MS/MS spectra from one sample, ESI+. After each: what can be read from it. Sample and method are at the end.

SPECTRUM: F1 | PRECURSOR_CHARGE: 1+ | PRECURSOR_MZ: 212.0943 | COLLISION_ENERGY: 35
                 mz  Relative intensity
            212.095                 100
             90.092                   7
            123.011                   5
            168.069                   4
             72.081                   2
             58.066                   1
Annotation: The ion is C7H18NO4S+. Class: Organic sulfonic acids and derivatives. (p = 1.00). RT 929 s.
Annotated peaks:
212.095 = C7H18NO4S+ precursor
168.069 = C5H14NO3S+ (loss of C2H4O)
123.011 = C3H7O3S+ (loss of C4H11NO)
90.092 = C4H12NO+
72.081 = C4H10N+
58.066 = C3H8N+

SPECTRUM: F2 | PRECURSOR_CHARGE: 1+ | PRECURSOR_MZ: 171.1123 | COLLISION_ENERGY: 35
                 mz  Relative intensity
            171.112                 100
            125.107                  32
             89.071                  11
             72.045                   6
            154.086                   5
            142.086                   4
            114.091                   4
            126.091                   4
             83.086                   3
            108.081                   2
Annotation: The ion is C8H15N2O2+. (p = 0.99). RT 936 s.
Structure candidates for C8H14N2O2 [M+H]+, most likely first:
1,5-diazecane-2,6-dione, O=C1CCCCNC(=O)CCN1, p=10%
something else, p=90%
Annotated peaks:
171.112 = C8H15N2O2+ precursor
154.086 = C8H12NO2+ (loss of NH3)
142.086 = C7H12NO2+ (loss of CH3N)
126.091 = C7H12NO+ (loss of CH3NO)
125.107 = C7H13N2+ (loss of CH2O2)
114.091 = C6H12NO+ (loss of C2H3NO)
108.081 = C7H10N+ (loss of CH5NO2)
89.071 = C3H9N2O+ (loss of C5H6O)
83.086 = C6H11+ (loss of C2H4N2O2)
72.045 = C3H6NO+ (loss of C5H9NO)

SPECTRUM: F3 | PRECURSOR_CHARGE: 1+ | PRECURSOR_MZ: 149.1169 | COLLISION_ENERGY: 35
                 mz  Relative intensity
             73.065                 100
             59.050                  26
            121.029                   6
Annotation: Ion C7H17O3+, likely [M+H]+ of C7H16O3; structure open. (p = 0.98). RT 943 s.
Structure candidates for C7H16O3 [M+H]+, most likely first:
1-(1-methoxypropan-2-yloxy)propan-2-ol, COCC(C)OCC(C)O, p=21%
2-(2-methoxypropoxy)propan-1-ol, COC(C)COC(C)CO, p=3%
something else, p=76%
Annotated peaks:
73.065 = C4H9O+ (loss of C3H8O2)
59.050 = C3H7O+ (loss of C4H10O2)

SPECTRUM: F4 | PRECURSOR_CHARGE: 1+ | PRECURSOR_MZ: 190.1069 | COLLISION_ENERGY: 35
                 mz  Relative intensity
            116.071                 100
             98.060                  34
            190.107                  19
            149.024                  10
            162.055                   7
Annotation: The ion is C8H16NO4+. Class: Carboxylic acids and derivatives. (p = 1.00). RT 943 s.
Annotated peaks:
190.107 = C8H16NO4+ precursor
116.071 = C5H10NO2+ (loss of C3H6O2)
98.060 = C5H8NO+ (loss of C3H8O3)

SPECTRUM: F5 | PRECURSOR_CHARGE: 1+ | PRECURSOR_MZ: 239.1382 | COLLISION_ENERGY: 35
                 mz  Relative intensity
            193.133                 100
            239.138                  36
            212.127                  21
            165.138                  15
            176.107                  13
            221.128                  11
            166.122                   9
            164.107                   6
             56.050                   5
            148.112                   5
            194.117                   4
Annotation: The ion is C12H19N2O3+. Class: Carboxylic acids and derivatives. (p = 0.98). RT 950 s.
Structure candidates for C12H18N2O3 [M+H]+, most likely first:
O=C(O)C1C2CNCC(C2)C2CCCC(=O)N21, p=4%
2-amino-6-(2-formyl-5-methylpyrrol-1-yl)hexanoic acid, Cc1ccc(C=O)n1CCCCC(N)C(=O)O (in silico), p=4%
O=C(O)C1CC2(CN1)CC1(CCCC1)NC2=O, p=3%
something else, p=89%
Annotated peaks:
239.138 = C12H19N2O3+ precursor
221.128 = C12H17N2O2+ (loss of H2O)
212.127 = C11H18NO3+ (loss of HCN)
194.117 = C11H16NO2+ (loss of CH3NO)
193.133 = C11H17N2O+ (loss of CH2O2)
176.107 = C11H14NO+ (loss of CH5NO2)
166.122 = C10H16NO+ (loss of C2H3NO2)
165.138 = C10H17N2+ (loss of C2H2O3)
164.107 = C10H14NO+ (loss of C2H5NO2)
148.112 = C10H14N+ (loss of C2H5NO3)
56.050 = C3H6N+

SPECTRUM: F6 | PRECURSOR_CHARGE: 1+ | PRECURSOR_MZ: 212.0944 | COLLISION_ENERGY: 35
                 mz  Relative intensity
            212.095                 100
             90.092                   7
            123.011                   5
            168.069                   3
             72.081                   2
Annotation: The ion is C7H18NO4S+. Class: Organic sulfonic acids and derivatives. (p = 1.00). RT 957 s.
Structure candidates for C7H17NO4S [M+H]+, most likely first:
C[N+](C)(CCO)CCCS(=O)(=O)[O-], p=30%
something else, p=70%
Annotated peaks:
212.095 = C7H18NO4S+ precursor
168.069 = C5H14NO3S+ (loss of C2H4O)
123.011 = C3H7O3S+ (loss of C4H11NO)
90.092 = C4H12NO+
72.081 = C4H10N+

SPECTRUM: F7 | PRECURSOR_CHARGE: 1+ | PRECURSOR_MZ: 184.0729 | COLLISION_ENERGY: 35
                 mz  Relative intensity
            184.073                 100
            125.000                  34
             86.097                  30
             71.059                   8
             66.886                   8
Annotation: The ion is C5H15NO4P+. (p = 0.99). RT 960 s.
Annotated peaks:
184.073 = C5H15NO4P+ precursor
125.000 = C2H6O4P+ (loss of C3H9N)
86.097 = C5H12N+ (loss of H3PO4)

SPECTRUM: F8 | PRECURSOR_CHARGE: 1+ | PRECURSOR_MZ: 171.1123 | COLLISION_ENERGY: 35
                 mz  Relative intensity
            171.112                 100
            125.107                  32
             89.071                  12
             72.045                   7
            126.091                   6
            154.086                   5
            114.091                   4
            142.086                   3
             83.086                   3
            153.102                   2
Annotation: The ion is C8H15N2O2+. (p = 0.99). RT 960 s.
Structure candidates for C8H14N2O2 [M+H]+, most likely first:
1,5-diazecane-2,6-dione, O=C1CCCCNC(=O)CCN1, p=10%
something else, p=90%
Annotated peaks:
171.112 = C8H15N2O2+ precursor
154.086 = C8H12NO2+ (loss of NH3)
153.102 = C8H13N2O+ (loss of H2O)
142.086 = C7H12NO2+ (loss of CH3N)
126.091 = C7H12NO+ (loss of CH3NO)
125.107 = C7H13N2+ (loss of CH2O2)
114.091 = C6H12NO+ (loss of C2H3NO)
89.071 = C3H9N2O+ (loss of C5H6O)
83.086 = C6H11+ (loss of C2H4N2O2)
72.045 = C3H6NO+ (loss of C5H9NO)

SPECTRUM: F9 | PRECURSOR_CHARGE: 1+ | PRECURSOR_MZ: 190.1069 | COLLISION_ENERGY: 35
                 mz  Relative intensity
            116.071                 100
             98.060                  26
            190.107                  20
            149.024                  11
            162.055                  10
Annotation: The ion is C8H16NO4+. (p = 1.00). RT 971 s.
Annotated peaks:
190.107 = C8H16NO4+ precursor
116.071 = C5H10NO2+ (loss of C3H6O2)
98.060 = C5H8NO+ (loss of C3H8O3)

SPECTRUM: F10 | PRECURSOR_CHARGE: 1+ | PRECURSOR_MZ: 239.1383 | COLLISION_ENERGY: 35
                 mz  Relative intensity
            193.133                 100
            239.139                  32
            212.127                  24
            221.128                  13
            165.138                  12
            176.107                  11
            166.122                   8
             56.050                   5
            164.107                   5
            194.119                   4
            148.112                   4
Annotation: The ion is C12H19N2O3+. (p = 0.98). RT 974 s.
Structure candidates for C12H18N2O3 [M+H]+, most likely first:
O=C(O)C1C2CNCC(C2)C2CCCC(=O)N21, p=4%
2-amino-6-(2-formyl-5-methylpyrrol-1-yl)hexanoic acid, Cc1ccc(C=O)n1CCCCC(N)C(=O)O (in silico), p=4%
O=C(O)C1CC2(CN1)CC1(CCCC1)NC2=O, p=3%
something else, p=89%
Annotated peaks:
239.139 = C12H19N2O3+ precursor
221.128 = C12H17N2O2+ (loss of H2O)
212.127 = C11H18NO3+ (loss of HCN)
193.133 = C11H17N2O+ (loss of CH2O2)
176.107 = C11H14NO+ (loss of CH5NO2)
166.122 = C10H16NO+ (loss of C2H3NO2)
165.138 = C10H17N2+ (loss of C2H2O3)
164.107 = C10H14NO+ (loss of C2H5NO2)
148.112 = C10H14N+ (loss of C2H5NO3)
56.050 = C3H6N+

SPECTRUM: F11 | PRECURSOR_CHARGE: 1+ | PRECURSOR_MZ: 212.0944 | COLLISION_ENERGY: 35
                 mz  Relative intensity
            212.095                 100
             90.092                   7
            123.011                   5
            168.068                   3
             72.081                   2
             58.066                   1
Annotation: The ion is C7H18NO4S+. (p = 1.00). RT 981 s.
Annotated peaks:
212.095 = C7H18NO4S+ precursor
168.068 = C5H14NO3S+ (loss of C2H4O)
123.011 = C3H7O3S+ (loss of C4H11NO)
90.092 = C4H12NO+
72.081 = C4H10N+
58.066 = C3H8N+

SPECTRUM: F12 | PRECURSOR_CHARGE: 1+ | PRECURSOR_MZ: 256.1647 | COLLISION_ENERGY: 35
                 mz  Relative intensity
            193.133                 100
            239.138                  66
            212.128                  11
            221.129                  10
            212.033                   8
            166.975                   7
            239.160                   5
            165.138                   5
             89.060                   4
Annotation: Ion C12H22N3O3+, likely [M+NH4]+ of C12H18N2O3; structure open. (p = 0.94). RT 981 s.
Annotated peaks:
239.138 = C12H19N2O3+ (loss of NH3)
221.129 = C12H17N2O2+ (loss of H2O + NH3)
212.128 = C11H18NO3+ (loss of CH4N2)
193.133 = C11H17N2O+ (loss of CH5NO2)
165.138 = C10H17N2+ (loss of C2H5NO3)

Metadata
Source: Mus musculus
MS platform: Thermo Q Exactive Orbitrap
Study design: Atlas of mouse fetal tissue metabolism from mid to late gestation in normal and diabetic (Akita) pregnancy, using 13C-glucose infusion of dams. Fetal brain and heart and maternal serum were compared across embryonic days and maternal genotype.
Material: fetal brain
Treatment: 13C-glucose infusion of dam for 3 hours
Time: embryonic day 15
Health: diabetic pregnancy (hyperglycemic)
Genotype: Akita diabetic dam
Title: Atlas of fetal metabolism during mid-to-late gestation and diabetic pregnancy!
